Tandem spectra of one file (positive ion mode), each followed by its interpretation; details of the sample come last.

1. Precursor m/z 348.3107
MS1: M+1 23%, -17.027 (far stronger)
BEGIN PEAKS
313.2738|100 C19H37O3+ loss of H2O + NH3
239.2370|40 C16H31O+
95.0856|22 C7H11+
71.0856|21 C5H11+
57.0702|21
85.1013|17 C6H13+
109.1014|15 C8H13+
83.0857|10 C6H11+
81.0698|10 C6H9+
97.1015|8 C7H13+
123.1167|8 C9H15+
257.2479|7 C16H33O2+ loss of C3H9NO2
137.1336|5 C10H17+
69.0701|5
67.0548|4
END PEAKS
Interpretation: Level 3: C19H38O4 | [M+NH4]+ | MG 16:0 or isomer. RT = 970 s Energy setting: 32.

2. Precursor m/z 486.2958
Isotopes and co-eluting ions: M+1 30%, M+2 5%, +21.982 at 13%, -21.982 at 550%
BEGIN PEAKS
443.2538|100 C21H41NaO6P+ loss of C2H5N
486.2953|29 C23H46NNaO6P+ precursor
176.9925|28 C3H7NaO5P+
425.2447|10
145.9981|6 C2H6NNaO3P+
195.0030|4 C3H9NaO6P+
END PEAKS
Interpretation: [M+Na]+ of LPE O-18:2, C23H46NO6P. RT = 967 s Energy setting: 32.

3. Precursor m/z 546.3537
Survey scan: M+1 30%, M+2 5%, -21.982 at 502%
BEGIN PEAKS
104.1070|100 C5H14NO+
487.2795|65 C23H45NaO7P+ loss of C3H9N
546.3535|27 C26H54NNaO7P+ precursor
146.9819|18 C2H5NaO4P+
86.0965|14 C5H12N+
341.3051|9 C21H41O3+
END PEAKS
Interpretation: LPC 18:0, C26H54NO7P, [M+Na]+ (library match). RT = 976 s Energy setting: 32.

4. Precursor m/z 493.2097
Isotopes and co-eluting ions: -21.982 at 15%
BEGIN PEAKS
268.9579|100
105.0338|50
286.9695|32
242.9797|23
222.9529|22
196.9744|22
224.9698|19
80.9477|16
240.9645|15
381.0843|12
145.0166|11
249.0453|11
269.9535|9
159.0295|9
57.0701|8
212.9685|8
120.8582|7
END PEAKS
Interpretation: Unknown. RT = 1014 s Energy setting: 32.

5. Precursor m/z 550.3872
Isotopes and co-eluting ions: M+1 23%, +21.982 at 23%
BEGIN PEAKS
184.0735|100 C5H15NO4P+
104.1070|69 C5H14NO+
550.3871|25 C28H57NO7P+ precursor
86.0964|16 C5H12N+
124.9999|10 C2H6O4P+
532.3771|8 C28H55NO6P+ loss of H2O
60.0811|4 C3H10N+
END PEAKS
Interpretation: Lipid: LPC 20:1 (C28H56NO7P, [M+H]+). RT = 982 s Energy setting: 32.

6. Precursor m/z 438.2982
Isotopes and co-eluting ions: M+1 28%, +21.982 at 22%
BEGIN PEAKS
266.2843|100 C18H36N+
284.2947|44 C18H38NO+
438.2985|35 C21H45NO6P+ precursor
420.2871|22 C21H43NO5P+ loss of H2O
84.0809|10 C5H10N+
364.2610|6 C18H39NO4P+ loss of C3H6O2
155.0104|5 C3H8O5P+
END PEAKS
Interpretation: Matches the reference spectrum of LPE O-16:1: C21H44NO6P, ion [M+H]+. RT = 958 s Energy setting: 32.

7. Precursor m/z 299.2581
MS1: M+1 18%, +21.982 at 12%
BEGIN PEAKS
299.2580|100 C18H35O3+ precursor
57.0702|21 C4H9+
71.0857|18 C5H11+
95.0855|14 C7H11+
85.1012|12 C6H13+
109.1012|8 C8H13+
243.2317|7 C15H31O2+ loss of C3H4O
57.0338|7 C3H5O+
81.0698|7 C6H9+
69.0700|6 C5H9+
83.0854|5 C6H11+
225.2212|5 C15H29O+ loss of C3H6O2
285.1753|5
67.0543|3 C5H7+
123.1165|3 C9H15+
97.1018|3 C7H13+
111.1168|3 C8H15+
89.0595|2
55.0545|2 C4H7+
103.0753|2 C5H11O2+
137.1322|2 C10H17+
216.8914|2
END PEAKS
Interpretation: Ion formula C18H35O3+; adduct and structure open. RT = 953 s Energy setting: 32.

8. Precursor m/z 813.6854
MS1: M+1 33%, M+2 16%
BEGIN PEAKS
184.0735|100 C5H15NO4P+
86.0964|9 C5H12N+
125.0000|7 C2H6O4P+
END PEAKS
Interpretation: Level 3: SM 42:2;O2 | C47H93N2O6P | [M+H]+. Only the total of carbons and double bonds is known. RT = 971 s Energy setting: 32.

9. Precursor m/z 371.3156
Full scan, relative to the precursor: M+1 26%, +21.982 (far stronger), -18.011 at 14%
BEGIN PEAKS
129.0548|100 C6H9O3+
111.0441|58 C6H7O2+
147.0653|48 C6H11O4+
101.0597|40 C5H9O2+
304.9421|17
322.9532|17
71.0857|16 C5H11+
202.8739|14
57.0700|14 C4H9+
310.9334|11
218.8685|8
220.8837|8
312.2981|7
143.0695|7
80.9479|7
83.0488|5 C5H7O+
285.0112|5
55.0548|4 C4H7+
END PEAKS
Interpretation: [M+H]+ of C22H42O4. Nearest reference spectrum Di(2-ethylhexyl) adipate, CCCCC(CC)COC(=O)CCCCC(=O)OCC(CC)CCCC; the fit is partial, so an isomer is as likely. RT = 1015 s Energy setting: 32.

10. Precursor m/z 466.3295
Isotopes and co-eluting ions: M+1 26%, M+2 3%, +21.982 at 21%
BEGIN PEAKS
294.3156|100 C20H40N+
312.3259|46 C20H42NO+
466.3290|39 C23H49NO6P+ precursor
448.3185|23 C23H47NO5P+ loss of H2O
84.0807|8 C5H10N+
392.2913|7
155.0111|5 C3H8O5P+
END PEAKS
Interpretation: Likely formula C23H48NO6P ([M+H]+, ion C23H49NO6P+). RT = 990 s Energy setting: 32.

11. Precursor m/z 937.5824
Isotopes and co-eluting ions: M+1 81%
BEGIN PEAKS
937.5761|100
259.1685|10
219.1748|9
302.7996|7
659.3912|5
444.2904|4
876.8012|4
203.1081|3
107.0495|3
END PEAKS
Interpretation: Not annotated. RT = 1023 s Energy setting: 32.

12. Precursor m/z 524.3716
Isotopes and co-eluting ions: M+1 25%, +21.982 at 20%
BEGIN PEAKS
184.0735|100 C5H15NO4P+
104.1071|75 C5H14NO+
524.3715|26 C26H55NO7P+ precursor
86.0965|16 C5H12N+
125.0000|9 C2H6O4P+
506.3615|7 C26H53NO6P+ loss of H2O
60.0809|4 C3H10N+
END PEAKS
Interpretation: Level 3: LPC 18:0 | C26H54NO7P | [M+H]+. The spectrum gives chain length, not branching or attachment site. RT = 976 s Energy setting: 32.

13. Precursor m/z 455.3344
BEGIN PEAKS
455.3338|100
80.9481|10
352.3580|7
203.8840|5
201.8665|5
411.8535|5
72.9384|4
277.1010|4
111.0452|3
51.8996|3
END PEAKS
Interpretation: No annotation. RT = 997 s Energy setting: 32.

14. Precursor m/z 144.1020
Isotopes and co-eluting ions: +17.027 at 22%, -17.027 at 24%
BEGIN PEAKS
98.0964|100 C6H12N+ loss of CH2O2
144.1036|88 C7H14NO2+ precursor
88.0397|61 C3H6NO2+ loss of C4H8
116.1076|50 C6H14NO+ loss of CO
84.0447|42 C4H6NO+ loss of C3H8O
116.9726|33
69.0706|24 C5H9+ loss of C2H5NO2
98.0593|23 C5H8NO+ loss of C2H6O
68.8852|21
END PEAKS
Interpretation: Ion formula C7H14NO2+; adduct and structure open. RT = 1003 s Energy setting: 32.

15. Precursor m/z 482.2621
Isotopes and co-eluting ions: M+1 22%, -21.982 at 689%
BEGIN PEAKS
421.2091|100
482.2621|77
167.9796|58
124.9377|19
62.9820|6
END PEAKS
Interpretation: Unassigned. RT = 960 s Energy setting: 32.

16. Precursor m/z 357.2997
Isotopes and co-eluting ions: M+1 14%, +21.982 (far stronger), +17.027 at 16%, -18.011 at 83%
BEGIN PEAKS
247.2425|100 C18H31+
265.2529|95 C18H33O+ loss of C3H8O3
121.1011|90 C9H13+
135.1169|86 C10H15+
339.2892|83 C21H39O3+ loss of H2O
357.2990|77 C21H41O4+ precursor
95.0859|60 C7H11+
81.0700|52 C6H9+
83.0854|50 C6H11+
69.0700|49 C5H9+
97.1014|49 C7H13+
109.1014|47 C8H13+
149.1332|40 C11H17+
107.0857|36 C8H11+
103.0387|30
67.0543|29 C5H7+
93.0696|28 C7H9+
123.1173|23 C9H15+
97.0648|22 C6H9O+
111.1168|22 C8H15+
57.0702|22 C4H9+
55.0547|21 C4H7+
END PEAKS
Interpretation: Lipid MG 18:1 (C21H40O4, [M+H]+), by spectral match. RT = 985 s Energy setting: 32.

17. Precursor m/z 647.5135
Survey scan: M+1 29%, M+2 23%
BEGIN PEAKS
184.0734|100 C5H15NO4P+
264.2689|19 C18H34N+
86.0963|7 C5H12N+
125.0006|6 C2H6O4P+
184.0358|4
END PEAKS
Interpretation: sphingomyelin; SM 30:1;O2; C35H71N2O6P; [M+H]+. RT = 1028 s Energy setting: 32.

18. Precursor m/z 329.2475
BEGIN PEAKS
329.2488|100 C22H33O2+ precursor
133.1013|10 C10H13+
121.1013|9 C9H13+
131.0856|9 C10H11+
161.1323|9 C12H17+
93.0699|8 C7H9+
147.1170|8 C11H15+
81.0700|8 C6H9+
95.0857|8 C7H11+
119.0857|8 C9H11+
145.1015|8 C11H13+
175.1474|8 C13H19+
173.1321|7 C13H17+
98.9843|7
311.2366|7 C22H31O+ loss of H2O
107.0857|7 C8H11+
109.1012|7 C8H13+
159.1171|7 C12H15+
135.1168|6 C10H15+
215.1806|6 C16H23+
201.1644|6 C15H21+
187.1485|6 C14H19+
END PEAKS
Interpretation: Ion formula C22H33O2+; adduct and structure open. RT = 978 s Energy setting: 32.

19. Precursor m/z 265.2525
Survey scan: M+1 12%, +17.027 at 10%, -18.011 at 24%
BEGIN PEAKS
265.2527|100 C18H33O+ precursor
95.0857|24 C7H11+
247.2417|24 C18H31+ loss of H2O
121.1012|22 C9H13+
83.0856|21 C6H11+
135.1169|21 C10H15+
81.0700|19 C6H9+
69.0700|18 C5H9+
97.1012|18 C7H13+
109.1013|15 C8H13+
149.1324|11 C11H17+
67.0543|10 C5H7+
111.1170|9 C8H15+
55.0545|8 C4H7+
93.0697|7 C7H9+
57.0702|7 C4H9+
107.0858|7 C8H11+
123.1169|7 C9H15+
97.0650|6 C6H9O+
227.9535|5
79.0543|5 C6H7+
111.0801|5 C7H11O+
END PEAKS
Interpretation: Ion formula C18H33O+; adduct and structure open. RT = 982 s Energy setting: 32.

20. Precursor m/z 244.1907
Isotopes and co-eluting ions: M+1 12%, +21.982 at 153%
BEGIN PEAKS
163.1483|100 C12H19+ loss of CH7NO3
181.1588|88 C12H21O+ loss of CH5NO2
97.1011|58 C7H13+
83.0856|55 C6H11+
62.0603|49 C2H8NO+
57.0701|41 C4H9+
81.0700|39 C6H9+
105.0334|33 C7H5O+
95.0857|32 C7H11+
71.0855|32 C5H11+
121.1017|27 C9H13+
69.0699|24 C5H9+
107.0857|23 C8H11+
85.1009|23 C6H13+
200.0132|19
55.0545|19 C4H7+
218.8680|17
220.8838|16
229.9969|15
198.1854|14 C12H24NO+ loss of CH2O2
111.0807|14 C7H11O+
203.8782|14
END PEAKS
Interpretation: Ion formula C13H26NO3+; adduct and structure open. RT = 995 s Energy setting: 32.

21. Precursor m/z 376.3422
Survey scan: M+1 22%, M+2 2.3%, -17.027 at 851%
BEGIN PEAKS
341.3052|100 C21H41O3+ loss of H2O + NH3
267.2686|35 C18H35O+
57.0702|24
95.0856|24 C7H11+
71.0858|22 C5H11+
85.1013|18 C6H13+
109.1015|15 C8H13+
81.0700|14 C6H9+
97.1014|12 C7H13+
123.1165|9 C9H15+
83.0851|9 C6H11+
111.1167|9 C8H15+
285.2786|8 C18H37O2+ loss of C3H9NO2
137.1329|7 C10H17+
67.0549|6
END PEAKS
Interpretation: Tentative: MG 18:0 (C21H42O4, [M+NH4]+). The spectrum gives chain length, not branching or attachment site. RT = 1001 s Energy setting: 32.

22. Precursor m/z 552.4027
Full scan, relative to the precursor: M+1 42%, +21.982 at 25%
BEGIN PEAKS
184.0736|100 C5H15NO4P+
104.1070|75 C5H14NO+
86.0967|16 C5H12N+
80.9480|8
125.0004|8 C2H6O4P+
534.3962|8
60.0813|5 C3H10N+
END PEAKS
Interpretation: Lipid: LPC 20:0 (C28H58NO7P, [M+H]+). RT = 1004 s Energy setting: 32.

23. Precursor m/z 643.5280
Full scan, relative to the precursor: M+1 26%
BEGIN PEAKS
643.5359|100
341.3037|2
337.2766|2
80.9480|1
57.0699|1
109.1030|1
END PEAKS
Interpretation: No confident match or formula. RT = 1031 s Energy setting: 32.

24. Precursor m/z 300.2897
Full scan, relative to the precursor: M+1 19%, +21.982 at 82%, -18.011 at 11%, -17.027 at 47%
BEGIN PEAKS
62.0603|100 C2H8NO+
300.2866|60 C18H38NO2+ precursor
286.1766|36
283.2629|21 C18H35O2+ loss of NH3
141.0915|16 C8H13O2+
211.1328|12
282.2797|10 C18H36NO+ loss of H2O
272.2954|10 C17H38NO+ loss of CO
57.0701|10 C4H9+
268.1689|9
71.0857|7 C5H11+
216.8906|7
95.0847|6 C7H11+
85.1003|6 C6H13+
200.8936|5
213.9027|4
END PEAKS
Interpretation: Level 3: NAE 16:0 | C18H37NO2 | [M+H]+. RT = 956 s Energy setting: 32.

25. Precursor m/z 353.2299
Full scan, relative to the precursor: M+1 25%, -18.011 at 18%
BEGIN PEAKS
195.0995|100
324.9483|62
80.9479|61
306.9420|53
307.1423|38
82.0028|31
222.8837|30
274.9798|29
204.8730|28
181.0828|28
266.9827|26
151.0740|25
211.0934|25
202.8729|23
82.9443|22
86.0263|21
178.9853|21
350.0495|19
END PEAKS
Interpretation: No annotation. RT = 958 s Energy setting: 32.

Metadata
Organism: Homo sapiens
Mass spectrometer: Thermo Q Exactive HF-X Orbitrap
Study design: Pilot study testing the feasibility of untargeted metabolomics on human seminal plasma from a cohort on environmental effects on sperm and development. Samples are grouped by semen quality and live birth outcome, alongside NIST plasma reference material and pooled QC samples.
This injection: material: seminal plasma; birth outcome: Not-live birth; clinical group: low semen quality; chromatography: Reversed phase; Acquity UPLC HSS T3 C18 (100 x 2.1mm, 1.8um)
Data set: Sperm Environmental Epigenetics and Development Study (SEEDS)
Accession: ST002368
